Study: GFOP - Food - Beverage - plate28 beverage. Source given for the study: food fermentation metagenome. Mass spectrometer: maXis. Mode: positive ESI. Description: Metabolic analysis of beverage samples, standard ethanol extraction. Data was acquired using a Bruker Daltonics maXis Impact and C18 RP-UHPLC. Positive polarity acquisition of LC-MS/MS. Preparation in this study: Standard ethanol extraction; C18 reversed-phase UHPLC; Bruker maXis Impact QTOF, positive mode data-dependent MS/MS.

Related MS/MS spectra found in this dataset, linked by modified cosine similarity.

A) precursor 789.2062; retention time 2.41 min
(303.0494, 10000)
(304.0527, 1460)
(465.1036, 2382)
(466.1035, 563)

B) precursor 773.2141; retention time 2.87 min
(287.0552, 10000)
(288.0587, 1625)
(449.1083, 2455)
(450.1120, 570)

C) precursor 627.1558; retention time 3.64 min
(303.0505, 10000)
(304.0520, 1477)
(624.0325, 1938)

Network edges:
A - B: 15.9921 (+O)
A - C: 162.0504 (+C6H10O5)

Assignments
A: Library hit: Quercetin 3-sophorotrioside; C33H40O22; [M+H]+; O=c1c(OC2OC(CO)C(O)C(O)C2OC2OC(CO)C(O)C(O)C2OC2OC(CO)C(O)C(O)C2O)c(-c2ccc(O)c(O)c2)oc2cc(O)cc(O)c12. Could also be Quercetin 3-O-beta-D-glucose-7-O-beta-D-gentiobioside (O=c1c(OC2OC(CO)C(O)C(O)C2O)c(-c2ccc(O)c(O)c2)oc2cc(OC3OC(COC4OC(CO)C(O)C(O)C4O)C(O)C(O)C3O)cc(O)c12).
B: Ion formula C33H41O21+; adduct and structure open.
C: Ion formula C27H31O17+; adduct and structure open. Likely class: Flavonoids.
